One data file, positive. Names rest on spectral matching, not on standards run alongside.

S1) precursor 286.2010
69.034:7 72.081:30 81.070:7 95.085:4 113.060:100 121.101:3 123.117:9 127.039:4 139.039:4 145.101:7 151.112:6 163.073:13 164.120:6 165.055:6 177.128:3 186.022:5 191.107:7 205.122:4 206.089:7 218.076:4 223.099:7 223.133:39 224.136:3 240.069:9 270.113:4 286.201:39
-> The ion is C15H28NO4+. Estimated probability 0.98. RT = 2.3 min.
Annotated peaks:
  69.034 C4H5O+
  72.081 C4H10N+
  81.070 C6H9+
  113.060 C6H9O2+
  123.117 C9H15+
  145.101 C11H13+
  151.112 C10H15O+
  191.107 C12H15O2+ (C3H13NO2 lost)
  205.122 C13H17O2+ (C2H11NO2 lost)
  223.133 C13H19O3+ (C2H9NO lost)
  286.201 precursor

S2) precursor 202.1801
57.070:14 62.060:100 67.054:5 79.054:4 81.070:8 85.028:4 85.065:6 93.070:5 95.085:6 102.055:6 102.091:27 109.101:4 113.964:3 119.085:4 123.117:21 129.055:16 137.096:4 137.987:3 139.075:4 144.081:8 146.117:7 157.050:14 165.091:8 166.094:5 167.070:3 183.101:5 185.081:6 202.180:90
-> Ion C11H24NO2+, likely [M+H]+ of C11H23NO2; structure open. Estimated probability 0.98. RT = 1.7 min.
Candidates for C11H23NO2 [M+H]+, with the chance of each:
  N-(2-hydroxyethyl)nonanamide, CCCCCCCCC(=O)NCCO 48%
  4-Hydroxy-1-(2-hydroxyethyl)-2,2,6,6-tetramethylpiperidine, CC1(C)CC(O)CC(C)(C)N1CCO 7%
  N-(2-hydroxyethyl)-7-methyloctanamide, CC(C)CCCCCC(=O)NCCO 5%
  not listed 40%
Annotated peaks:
  57.070 C4H9+
  62.060 C2H8NO+
  67.054 C5H7+
  79.054 C6H7+
  81.070 C6H9+
  85.065 C5H9O+
  93.070 C7H9+
  95.085 C7H11+
  102.055 C4H8NO2+
  102.091 C5H12NO+
  123.117 C9H15+ (C2H9NO2 lost)
  146.117 C7H16NO2+ (C4H8 lost)
  202.180 precursor

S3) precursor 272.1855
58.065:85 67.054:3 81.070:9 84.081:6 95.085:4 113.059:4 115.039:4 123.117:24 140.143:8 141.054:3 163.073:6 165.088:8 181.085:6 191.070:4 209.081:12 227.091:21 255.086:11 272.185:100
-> Ion C14H26NO4+, likely [M+H]+ of C14H25NO4; structure open. Estimated probability 0.94. RT = 2.2 min.
Candidates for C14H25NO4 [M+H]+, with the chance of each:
  COC(=O)CCC(=O)OC1CC(C)(C)NC(C)(C)C1 11%
  CC1(C)CC(OC(=O)CCCC(=O)O)CC(C)(C)N1 11%
  not listed 78%
Annotated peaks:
  58.065 C3H8N+
  81.070 C6H9+
  84.081 C5H10N+
  95.085 C7H11+
  113.059 C6H9O2+
  115.039 C5H7O3+
  123.117 C9H15+
  140.143 C9H18N+
  272.185 precursor

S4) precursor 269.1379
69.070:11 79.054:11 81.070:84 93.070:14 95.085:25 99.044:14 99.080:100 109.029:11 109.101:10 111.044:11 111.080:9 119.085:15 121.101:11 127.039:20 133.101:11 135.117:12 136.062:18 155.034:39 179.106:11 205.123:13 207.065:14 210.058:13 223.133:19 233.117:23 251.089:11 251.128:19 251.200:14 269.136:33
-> The ion is C14H21O5+. Estimated probability 0.99. RT = 1.6 min.
Annotated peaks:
  69.070 C5H9+
  79.054 C6H7+
  81.070 C6H9+
  93.070 C7H9+
  95.085 C7H11+
  99.044 C5H7O2+
  99.080 C6H11O+
  109.029 C6H5O2+
  109.101 C8H13+
  111.044 C6H7O2+
  111.080 C7H11O+
  119.085 C9H11+
  127.039 C6H7O3+
  133.101 C10H13+
  135.117 C10H15+
  155.034 C7H7O4+
  179.106 C11H15O2+ (C3H6O3 lost)
  207.065 C11H11O4+ (C3H10O lost)
  223.133 C13H19O3+ (CH2O2 lost)
  233.117 C14H17O3+ (2 H2O lost)
  251.128 C14H19O4+ (H2O lost)
  269.136 precursor

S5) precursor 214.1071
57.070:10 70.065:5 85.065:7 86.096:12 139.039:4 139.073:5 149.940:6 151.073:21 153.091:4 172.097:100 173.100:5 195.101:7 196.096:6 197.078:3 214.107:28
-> The ion is C10H16NO4+. Estimated probability 1.00. RT = 1.5 min.
Annotated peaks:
  57.070 C4H9+
  70.065 C4H8N+
  85.065 C5H9O+
  86.096 C5H12N+
  139.039 C7H7O3+ (C3H9NO lost)
  172.097 C8H14NO3+ (C2H2O lost)
  196.096 C10H14NO3+ (H2O lost)
  214.107 precursor

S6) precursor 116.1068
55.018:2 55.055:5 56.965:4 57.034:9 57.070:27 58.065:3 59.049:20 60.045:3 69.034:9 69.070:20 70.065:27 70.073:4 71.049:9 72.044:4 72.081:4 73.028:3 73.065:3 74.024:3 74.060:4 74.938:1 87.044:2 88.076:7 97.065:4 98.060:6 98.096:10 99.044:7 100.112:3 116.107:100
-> The ion is C6H14NO+. Estimated probability 1.00. RT = 1.5 min.
Annotated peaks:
  55.018 C3H3O+ (C3H11N lost)
  55.055 C4H7+ (C2H7NO lost)
  57.034 C3H5O+ (C3H9N lost)
  57.070 C4H9+ (C2H5NO lost)
  58.065 C3H8N+ (C3H6O lost)
  59.049 C3H7O+ (C3H7N lost)
  60.045 C2H6NO+ (C4H8 lost)
  69.070 C5H9+ (CH5NO lost)
  70.065 C4H8N+ (C2H6O lost)
  71.049 C4H7O+ (C2H7N lost)
  72.044 C3H6NO+ (C3H8 lost)
  72.081 C4H10N+ (C2H4O lost)
  73.065 C4H9O+ (C2H5N lost)
  74.060 C3H8NO+ (C3H6 lost)
  88.076 C4H10NO+ (C2H4 lost)
  98.096 C6H12N+ (H2O lost)
  116.107 precursor

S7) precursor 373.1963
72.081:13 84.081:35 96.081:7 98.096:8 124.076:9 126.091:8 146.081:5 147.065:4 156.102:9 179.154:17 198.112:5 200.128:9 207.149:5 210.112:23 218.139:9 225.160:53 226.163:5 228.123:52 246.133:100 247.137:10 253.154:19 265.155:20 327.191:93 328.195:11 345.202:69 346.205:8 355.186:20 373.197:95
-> The ion is C17H29N2O7+. Estimated probability 0.99. RT = 2.1 min.
Annotated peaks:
  72.081 C4H10N+
  84.081 C5H10N+
  96.081 C6H10N+
  98.096 C6H12N+
  124.076 C7H10NO+
  126.091 C7H12NO+
  146.081 C6H12NO3+
  147.065 C6H11O4+
  156.102 C8H14NO2+
  179.154 C11H19N2+
  198.112 C10H16NO3+
  200.128 C10H18NO3+
  207.149 C12H19N2O+
  210.112 C11H16NO3+
  218.139 C10H20NO4+
  225.160 C12H21N2O2+
  228.123 C11H18NO4+
  246.133 C11H20NO5+
  253.154 C13H21N2O3+
  265.155 C14H21N2O3+
  327.191 C16H27N2O5+ (CH2O2 lost)
  345.202 C16H29N2O6+ (CO lost)
  355.186 C17H27N2O6+ (H2O lost)
  373.197 precursor

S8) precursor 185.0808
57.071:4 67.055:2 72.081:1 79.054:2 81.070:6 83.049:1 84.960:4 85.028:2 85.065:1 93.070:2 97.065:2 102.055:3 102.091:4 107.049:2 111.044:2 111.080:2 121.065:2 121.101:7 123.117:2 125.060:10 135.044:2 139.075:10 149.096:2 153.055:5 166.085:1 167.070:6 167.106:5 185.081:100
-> Ion C9H13O4+, likely [M+H]+ of C9H12O4; structure open. Estimated probability 0.94. RT = 2.3 min.
Annotated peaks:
  57.071 C4H9+
  67.055 C5H7+
  79.054 C6H7+
  81.070 C6H9+
  83.049 C5H7O+
  85.028 C4H5O2+
  85.065 C5H9O+
  93.070 C7H9+ (C2H4O4 lost)
  97.065 C6H9O+ (C3H4O3 lost)
  107.049 C7H7O+ (C2H6O3 lost)
  111.044 C6H7O2+ (C3H6O2 lost)
  111.080 C7H11O+ (C2H2O3 lost)
  121.065 C8H9O+ (CH2O2 + H2O lost)
  125.060 C7H9O2+ (C2H4O2 lost)
  135.044 C8H7O2+ (CH6O2 lost)
  139.075 C8H11O2+ (CH2O2 lost)
  153.055 C8H9O3+ (CH4O lost)
  167.070 C9H11O3+ (H2O lost)
  185.081 precursor

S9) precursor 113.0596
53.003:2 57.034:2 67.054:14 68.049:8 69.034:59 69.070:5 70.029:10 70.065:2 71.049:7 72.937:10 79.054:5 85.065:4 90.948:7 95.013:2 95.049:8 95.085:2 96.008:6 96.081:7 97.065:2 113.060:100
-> The ion is C6H9O2+. Estimated probability 1.00. RT = 1.6 min.
Candidates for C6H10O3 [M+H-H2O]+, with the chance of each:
  (Hydroxyethyl)methacrylate, C=C(C)C(=O)OCCO 14%
  not listed 86%
Annotated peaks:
  67.054 C5H7+ (CH2O2 lost)
  69.034 C4H5O+ (C2H4O lost)
  69.070 C5H9+ (CO2 lost)
  71.049 C4H7O+ (C2H2O lost)
  85.065 C5H9O+ (CO lost)
  95.049 C6H7O+ (H2O lost)
  113.060 precursor

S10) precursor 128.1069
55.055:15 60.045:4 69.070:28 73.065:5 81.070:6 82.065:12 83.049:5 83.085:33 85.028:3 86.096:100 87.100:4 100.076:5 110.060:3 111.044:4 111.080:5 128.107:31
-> The ion is C7H14NO+. Estimated probability 1.00. RT = 2.2 min.
Candidates, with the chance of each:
  3-Amino-5-methylhexanoic acid, CC(C)CC(N)CC(=O)O as [M+H-H2O]+ 24%
  4-butylazetidin-2-one, CCCCC1CC(=O)N1 as [M+H]+ 5%
  3-Amino-4-methylhexanoic acid, CCC(C)C(N)CC(=O)O as [M+H-H2O]+ 4%
  4-(2-methylpropyl)azetidin-2-one, CC(C)CC1CC(=O)N1 as [M+H]+ 3%
  not listed 64%
Annotated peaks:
  55.055 C4H7+ (C3H7NO lost)
  69.070 C5H9+ (C2H5NO lost)
  73.065 C4H9O+ (C3H5N lost)
  81.070 C6H9+ (CH5NO lost)
  82.065 C5H8N+ (C2H6O lost)
  83.049 C5H7O+ (C2H7N lost)
  83.085 C6H11+ (CH3NO lost)
  86.096 C5H12N+ (C2H2O lost)
  100.076 C5H10NO+ (C2H4 lost)
  111.080 C7H11O+ (NH3 lost)
  128.107 precursor

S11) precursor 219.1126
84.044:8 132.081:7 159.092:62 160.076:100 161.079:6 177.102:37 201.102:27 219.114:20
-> Ion C12H15N2O2+, likely [M+H]+ of C12H14N2O2; structure open. Class: Indoles and derivatives. Estimated probability 1.00. RT = 2.0 min.
Candidates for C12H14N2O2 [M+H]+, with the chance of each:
  N-Acetylserotonin, CC(=O)NCCc1c[nH]c2ccc(O)cc12 11%
  3a-acetoxyl-1,2,3,3a,8,8a-hexahydropyrrolo-[2,3-b]indol, CC(=O)OC12CCNC1Nc1ccccc12 3%
  not listed 86%
Annotated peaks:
  84.044 C4H6NO+
  132.081 C9H10N+ (C3H5NO2 lost)
  159.092 C10H11N2+ (C2H4O2 lost)
  160.076 C10H10NO+ (C2H5NO lost)
  177.102 C10H13N2O+ (C2H2O lost)
  201.102 C12H13N2O+ (H2O lost)
  219.114 precursor

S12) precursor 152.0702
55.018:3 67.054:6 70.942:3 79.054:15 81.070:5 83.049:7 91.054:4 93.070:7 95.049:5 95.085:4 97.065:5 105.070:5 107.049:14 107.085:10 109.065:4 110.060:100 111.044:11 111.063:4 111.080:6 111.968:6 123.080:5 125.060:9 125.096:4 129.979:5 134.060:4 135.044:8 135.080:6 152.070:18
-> The ion is C8H10NO2+. Estimated probability 1.00. RT = 1.9 min.
Annotated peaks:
  67.054 C5H7+ (C3H3NO2 lost)
  79.054 C6H7+ (C2H3NO2 lost)
  81.070 C6H9+ (C2HNO2 lost)
  83.049 C5H7O+ (C3H3NO lost)
  91.054 C7H7+ (CH3NO2 lost)
  93.070 C7H9+ (CHNO2 lost)
  95.049 C6H7O+ (C2H3NO lost)
  97.065 C6H9O+ (C2HNO lost)
  107.049 C7H7O+ (CH3NO lost)
  109.065 C7H9O+ (HNCO lost)
  110.060 C6H8NO+ (C2H2O lost)
  111.044 C6H7O2+ (C2H3N lost)
  125.060 C7H9O2+ (HCN lost)
  135.044 C8H7O2+ (NH3 lost)
  152.070 precursor

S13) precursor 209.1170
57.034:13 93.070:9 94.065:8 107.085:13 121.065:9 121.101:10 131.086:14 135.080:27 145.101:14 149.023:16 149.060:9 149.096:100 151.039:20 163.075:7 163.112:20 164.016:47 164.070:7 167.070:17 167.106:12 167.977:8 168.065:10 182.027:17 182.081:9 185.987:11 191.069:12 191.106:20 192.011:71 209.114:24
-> The ion is C12H17O3+. Estimated probability 0.99. RT = 2.1 min.
Candidates, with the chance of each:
  2-[4-oxo-5-[(Z)-pent-2-enyl]cyclopent-2-en-1-yl]acetic acid, CCC=CCC1C(=O)C=CC1CC(=O)O as [M+H]+ 17%
  12-hydroxyjasmonic acid, O=C(O)CC1CCC(=O)C1CC=CCCO as [M+H-H2O]+ 3%
  not listed 80%
Annotated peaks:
  57.034 C3H5O+
  93.070 C7H9+
  107.085 C8H11+
  121.065 C8H9O+ (C4H8O2 lost)
  131.086 C10H11+ (C2H6O3 lost)
  135.080 C9H11O+ (C3H6O2 lost)
  145.101 C11H13+ (CH2O2 + H2O lost)
  149.060 C9H9O2+ (C3H8O lost)
  149.096 C10H13O+ (C2H4O2 lost)
  151.039 C8H7O3+ (C4H10 lost)
  163.075 C10H11O2+ (C2H6O lost)
  163.112 C11H15O+ (CH2O2 lost)
  167.070 C9H11O3+ (C3H6 lost)
  167.106 C10H15O2+ (C2H2O lost)
  191.106 C12H15O2+ (H2O lost)

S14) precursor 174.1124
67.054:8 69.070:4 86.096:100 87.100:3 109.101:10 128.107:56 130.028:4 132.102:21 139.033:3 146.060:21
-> Level 3: C8H15NO3 | [M+H]+ | N-acetyl-l-leucine or isomer | CC(=O)NC(CC(C)C)C(=O)O The isomer N-Acetyl-D-allo-isoleucine (CCC(C)C(NC(C)=O)C(=O)O) fits about as well. Class: Carboxylic acids and derivatives. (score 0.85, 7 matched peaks). RT = 2.1 min.
Annotated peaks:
  86.096 C5H12N+ (C3H4O3 lost)
  128.107 C7H14NO+ (CH2O2 lost)
  132.102 C6H14NO2+ (C2H2O lost)

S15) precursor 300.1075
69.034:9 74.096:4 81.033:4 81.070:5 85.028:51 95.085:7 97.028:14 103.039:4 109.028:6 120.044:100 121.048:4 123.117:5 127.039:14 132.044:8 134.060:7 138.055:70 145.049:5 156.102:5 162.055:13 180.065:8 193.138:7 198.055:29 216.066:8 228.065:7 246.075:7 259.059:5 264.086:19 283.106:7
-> Ion C13H18NO7+, likely [M+H]+ of C13H17NO7; structure open. Estimated probability 0.99. RT = 2.2 min.
Candidates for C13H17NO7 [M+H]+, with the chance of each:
  O=C(O)c1ccccc1NC1OC(CO)C(O)C(O)C1O 36%
  anthraniloyl-O-glucose, Nc1ccccc1C(=O)OC1OC(CO)C(O)C(O)C1O 5%
  not listed 59%
Annotated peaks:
  69.034 C4H5O+
  81.070 C6H9+
  85.028 C4H5O2+
  95.085 C7H11+
  97.028 C5H5O2+
  109.028 C6H5O2+
  120.044 C7H6NO+
  123.117 C9H15+
  127.039 C6H7O3+
  132.044 C8H6NO+
  134.060 C8H8NO+
  138.055 C7H8NO2+
  145.049 C6H9O4+
  156.102 C8H14NO2+
  162.055 C9H8NO2+
  180.065 C9H10NO3+
  198.055 C12H8NO2+
  216.066 C12H10NO3+ (CH8O4 lost)
  228.065 C13H10NO3+ (H8O4 lost)
  246.075 C13H12NO4+ (3 H2O lost)
  264.086 C13H14NO5+ (2 H2O lost)

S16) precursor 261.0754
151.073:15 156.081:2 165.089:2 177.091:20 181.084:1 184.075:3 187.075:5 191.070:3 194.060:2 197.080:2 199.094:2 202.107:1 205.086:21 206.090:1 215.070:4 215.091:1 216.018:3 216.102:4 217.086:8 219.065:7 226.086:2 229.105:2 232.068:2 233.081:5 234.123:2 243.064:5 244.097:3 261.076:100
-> The ion is C14H13O5+. Estimated probability 0.99. RT = 2.2 min.
Candidates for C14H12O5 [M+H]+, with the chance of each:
  COc1cc(O)c2c(=O)oc3c(c2c1)C(=O)CC3C 5%
  1-deoxyrubralactone, COc1cc(O)c2c(=O)oc3c(c2c1)C(C)CC3=O 5%
  6-hydroxy-2,3,8-trimethyl-4-oxochromene-5,7-dicarbaldehyde, Cc1oc2c(C)c(C=O)c(O)c(C=O)c2c(=O)c1C 4%
  not listed 86%
Annotated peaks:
  177.091 C11H13O2+ (C3O3 lost)
  187.075 C12H11O2+ (C2H2O3 lost)
  191.070 C11H11O3+ (C3H2O2 lost)
  205.086 C12H13O3+ (C2O2 lost)
  215.070 C13H11O3+ (CH2O2 lost)
  217.086 C13H13O3+ (CO2 lost)
  219.065 C12H11O4+ (C2H2O lost)
  233.081 C13H13O4+ (CO lost)
  243.064 C14H11O4+ (H2O lost)
  261.076 precursor

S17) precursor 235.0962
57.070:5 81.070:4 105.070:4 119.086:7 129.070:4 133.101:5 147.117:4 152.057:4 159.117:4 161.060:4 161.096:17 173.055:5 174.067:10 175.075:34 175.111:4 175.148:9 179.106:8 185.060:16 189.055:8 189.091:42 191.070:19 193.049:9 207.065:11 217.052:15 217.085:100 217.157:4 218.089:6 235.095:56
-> Ion C13H15O4+, likely [M+H]+ of C13H14O4; structure open. Estimated probability 0.82. RT = 1.8 min.
Annotated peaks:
  57.070 C4H9+
  119.086 C9H11+
  129.070 C10H9+
  133.101 C10H13+
  147.117 C11H15+ (C2O4 lost)
  161.060 C10H9O2+ (C3H6O2 lost)
  161.096 C11H13O+ (C2H2O3 lost)
  174.067 C11H10O2+•
  175.075 C11H11O2+ (C2H4O2 lost)
  179.106 C11H15O2+ (C2O2 lost)
  185.060 C12H9O2+ (CH6O2 lost)
  189.055 C11H9O3+ (C2H6O lost)
  189.091 C12H13O2+ (CH2O2 lost)
  191.070 C11H11O3+ (C2H4O lost)
  193.049 C10H9O4+ (C3H6 lost)
  207.065 C11H11O4+ (C2H4 lost)
  217.085 C13H13O3+ (H2O lost)
  235.095 precursor

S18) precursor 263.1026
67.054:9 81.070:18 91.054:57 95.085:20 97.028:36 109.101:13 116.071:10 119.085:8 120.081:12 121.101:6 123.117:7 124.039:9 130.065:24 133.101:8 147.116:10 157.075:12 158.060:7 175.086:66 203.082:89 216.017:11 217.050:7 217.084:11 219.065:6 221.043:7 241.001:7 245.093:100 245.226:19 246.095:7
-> Ion C13H15N2O4+, likely [M+H]+ of C13H14N2O4; structure open. Class: Carboxylic acids and derivatives. Estimated probability 0.96. RT = 1.6 min.
Candidates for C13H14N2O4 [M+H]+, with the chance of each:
  O=C(O)CC1NC(=O)C(Cc2ccccc2)NC1=O 46%
  not listed 54%
Annotated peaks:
  67.054 C5H7+
  81.070 C6H9+
  91.054 C7H7+
  95.085 C7H11+
  97.028 C5H5O2+
  116.071 C5H10NO2+
  119.085 C9H11+
  120.081 C8H10N+
  124.039 C6H6NO2+
  130.065 C9H8N+
  133.101 C10H13+
  147.116 C11H15+
  157.075 C10H9N2+
  158.060 C10H8NO+
  175.086 C10H11N2O+ (C3H4O3 lost)
  203.082 C11H11N2O2+ (C2H4O2 lost)
  219.065 C12H11O4+ (CH4N2 lost)
  245.093 C13H13N2O3+ (H2O lost)

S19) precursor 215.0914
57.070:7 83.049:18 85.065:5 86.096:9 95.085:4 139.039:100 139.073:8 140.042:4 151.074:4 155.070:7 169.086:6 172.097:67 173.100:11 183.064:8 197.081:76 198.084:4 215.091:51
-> Ion C10H15O5+, likely [M+H]+ of C10H14O5; structure open. Estimated probability 0.97. RT = 2.0 min.
Candidates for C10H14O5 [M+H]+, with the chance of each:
  COc1cc(C(O)C(C)O)oc(=O)c1C (in silico) 8%
  COc1cc(=O)oc(C(O)C(C)O)c1C (in silico) 3%
  not listed 89%
Annotated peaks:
  57.070 C4H9+
  83.049 C5H7O+
  85.065 C5H9O+
  95.085 C7H11+
  139.039 C7H7O3+ (C3H8O2 lost)
  151.074 C9H11O2+ (CH2O2 + H2O lost)
  155.070 C8H11O3+ (C2H4O2 lost)
  169.086 C9H13O3+ (CH2O2 lost)
  183.064 C9H11O4+ (CH4O lost)
  197.081 C10H13O4+ (H2O lost)
  215.091 precursor

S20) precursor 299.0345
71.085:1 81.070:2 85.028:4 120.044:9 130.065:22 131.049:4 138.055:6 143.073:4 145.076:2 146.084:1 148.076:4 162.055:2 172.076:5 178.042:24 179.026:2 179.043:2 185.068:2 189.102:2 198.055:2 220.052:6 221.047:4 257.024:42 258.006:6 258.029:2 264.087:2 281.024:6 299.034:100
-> The ion is C13H13Cl2N2O2+. Estimated probability 0.93. RT = 1.7 min.
Annotated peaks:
  85.028 C4H5O2+
  120.044 C7H6NO+
  130.065 C9H8N+
  131.049 C9H7O+
  138.055 C7H8NO2+
  145.076 C9H9N2+
  148.076 C9H10NO+
  172.076 C11H10NO+
  178.042 C10H9ClN+
  179.026 C10H8ClO+
  189.102 C11H13N2O+
  220.052 C12H11ClNO+ (CH2ClNO lost)
  221.047 C11H10ClN2O+ (C2H3ClO lost)
  257.024 C11H11Cl2N2O+ (C2H2O lost)
  281.024 C13H11Cl2N2O+ (H2O lost)
  299.034 precursor

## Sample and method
Organism or sample type: Alternaria
MS platform: Q Exactive
Run details: extract: ethyl acetate; material: fungal culture extract; time: 3 weeks; method: C18 reverse phase, positive ESI, Q Exactive
Title: Chemical and Genetic Fungal Diversity
Repository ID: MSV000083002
